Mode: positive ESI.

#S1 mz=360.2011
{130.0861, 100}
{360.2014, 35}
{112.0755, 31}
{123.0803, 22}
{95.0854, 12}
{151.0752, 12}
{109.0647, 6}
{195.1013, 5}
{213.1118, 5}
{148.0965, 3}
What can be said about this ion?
Composition C17H30NO7+; not identified further. Likely class: Carboxylic acids and derivatives. Estimated probability 0.97. tR 2.3 min.
Peak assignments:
- 360.2014: C17H30NO7+ (precursor)
- 213.1118: C11H17O4+
- 195.1013: C11H15O3+
- 151.0752: C9H11O2+
- 130.0861: C6H12NO2+
- 123.0803: C8H11O+
- 112.0755: C6H10NO+
- 109.0647: C7H9O+
- 95.0854: C7H11+

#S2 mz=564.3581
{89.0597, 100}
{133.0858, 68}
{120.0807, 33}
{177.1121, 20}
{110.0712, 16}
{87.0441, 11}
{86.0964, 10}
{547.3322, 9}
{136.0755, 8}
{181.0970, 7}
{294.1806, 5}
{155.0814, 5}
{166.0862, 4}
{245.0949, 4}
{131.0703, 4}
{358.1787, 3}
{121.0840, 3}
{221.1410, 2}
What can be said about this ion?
Composition C24H54NO13+; not identified further. Likely class: Organooxygen compounds. Estimated probability 1.00. tR 2.3 min.
Peak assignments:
- 547.3322: C24H51O13+ (loss of NH3)
- 177.1121: C8H17O4+
- 166.0862: C9H12NO2+
- 133.0858: C6H13O3+
- 89.0597: C4H9O2+
- 87.0441: C4H7O2+

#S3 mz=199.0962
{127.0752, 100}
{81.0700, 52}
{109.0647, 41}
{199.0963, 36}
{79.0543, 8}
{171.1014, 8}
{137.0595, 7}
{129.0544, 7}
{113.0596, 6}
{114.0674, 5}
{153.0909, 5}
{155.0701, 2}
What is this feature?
Level 3: related to the [M+H]+ ion of 3,4-dimethoxy-5-hydroxybenzaldehyde, COC(=CO)C(=CCC=O)OC, with +C2H2 (+26.0157 Da). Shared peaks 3, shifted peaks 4. Formula C10H14O4, [M+H]+. The scaffold is a hypothesis. tR 2.3 min.
Peak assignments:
- 199.0963: C10H15O4+ (precursor)
- 155.0701: C8H11O3+ (loss of C2H4O)
- 137.0595: C8H9O2+ (loss of C2H6O2)
- 127.0752: C7H11O2+ (loss of C3H4O2)
- 113.0596: C6H9O2+ (loss of C4H6O2)
- 109.0647: C7H9O+ (loss of C3H6O3)
- 81.0700: C6H9+

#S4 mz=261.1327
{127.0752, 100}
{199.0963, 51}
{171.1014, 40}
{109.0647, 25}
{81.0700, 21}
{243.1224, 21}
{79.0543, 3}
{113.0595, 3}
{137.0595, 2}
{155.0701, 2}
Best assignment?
C12H21O6+; most likely C12H20O6 as [M+H]+. No structure assigned. Estimated probability 0.76. tR 2.3 min.
Peak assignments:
- 243.1224: C12H19O5+ (loss of H2O)
- 199.0963: C10H15O4+ (loss of C2H6O2)
- 171.1014: C9H15O3+ (loss of C3H6O3)
- 127.0752: C7H11O2+
- 109.0647: C7H9O+
- 81.0700: C6H9+

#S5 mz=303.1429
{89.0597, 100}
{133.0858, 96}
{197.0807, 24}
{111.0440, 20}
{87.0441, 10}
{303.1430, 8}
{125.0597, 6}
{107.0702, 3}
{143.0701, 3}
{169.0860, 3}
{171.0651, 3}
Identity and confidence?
Ion formula probably C14H23O7+. Estimated probability 0.53. tR 2.3 min.
Peak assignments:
- 303.1430: C14H23O7+ (precursor)
- 197.0807: C10H13O4+
- 133.0858: C6H13O3+
- 125.0597: C7H9O2+
- 111.0440: C6H7O2+
- 89.0597: C4H9O2+
- 87.0441: C4H7O2+

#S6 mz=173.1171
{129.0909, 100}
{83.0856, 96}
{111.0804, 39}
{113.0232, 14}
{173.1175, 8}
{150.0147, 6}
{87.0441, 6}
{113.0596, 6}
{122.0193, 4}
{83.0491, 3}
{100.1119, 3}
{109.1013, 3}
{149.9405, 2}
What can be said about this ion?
Composition C9H17O3+; not identified further. Estimated probability 0.94. tR 2.4 min.
Peak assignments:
- 173.1175: C9H17O3+ (precursor)
- 129.0909: C7H13O2+ (loss of C2H4O)
- 113.0596: C6H9O2+ (loss of C3H8O)
- 111.0804: C7H11O+ (loss of C2H6O2)
- 87.0441: C4H7O2+ (loss of C5H10O)
- 83.0856: C6H11+ (loss of C3H6O3)

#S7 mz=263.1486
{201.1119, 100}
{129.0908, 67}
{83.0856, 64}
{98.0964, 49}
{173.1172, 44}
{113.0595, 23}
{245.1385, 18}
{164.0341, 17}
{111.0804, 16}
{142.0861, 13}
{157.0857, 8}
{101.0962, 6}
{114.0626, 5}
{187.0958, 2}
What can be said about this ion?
C12H23O6+; most likely C12H22O6 as [M+H]+. No structure assigned. Estimated probability 0.99. tR 2.4 min.
Peak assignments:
- 245.1385: C12H21O5+ (loss of H2O)
- 201.1119: C10H17O4+ (loss of C2H6O2)
- 173.1172: C9H17O3+ (loss of C3H6O3)
- 157.0857: C8H13O3+
- 129.0908: C7H13O2+
- 113.0595: C6H9O2+
- 111.0804: C7H11O+
- 101.0962: C6H13O+
- 83.0856: C6H11+

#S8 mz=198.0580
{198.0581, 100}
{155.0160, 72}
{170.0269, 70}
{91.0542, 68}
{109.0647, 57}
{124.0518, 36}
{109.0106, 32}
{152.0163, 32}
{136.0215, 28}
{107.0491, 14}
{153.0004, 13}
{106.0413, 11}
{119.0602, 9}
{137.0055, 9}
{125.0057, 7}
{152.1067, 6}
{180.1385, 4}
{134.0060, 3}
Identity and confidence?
Composition C9H12NO2S+; not identified further. Estimated probability 1.00. tR 2.4 min.
Peak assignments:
- 198.0581: C9H12NO2S+ (precursor)
- 170.0269: C7H8NO2S+ (loss of C2H4)
- 155.0160: C7H7O2S+ (loss of C2H5N)
- 153.0004: C7H5O2S+ (loss of C2H7N)
- 152.0163: C7H6NOS+ (loss of C2H6O)
- 137.0055: C7H5OS+ (loss of C2H7NO)
- 136.0215: C7H6NS+ (loss of C2H6O2)
- 134.0060: C7H4NS+ (loss of C2H8O2)
- 125.0057: C6H5OS+ (loss of C3H7NO)
- 124.0518: C7H8O2+•
- 109.0647: C7H9O+ (loss of C2H3NOS)
- 109.0106: C6H5S+ (loss of C3H7NO2)
- 107.0491: C7H7O+ (loss of C2H5NOS)
- 106.0413: C7H6O+•
- 91.0542: C7H7+

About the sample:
Organism or sample type: Homo sapiens
Instrument: Q Exactive
Material: tooth powder
Extract: methanol-water (1:1)
Clinical group: no disease reported
Method: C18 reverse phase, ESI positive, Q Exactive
Dataset: phase2 1000 teeth
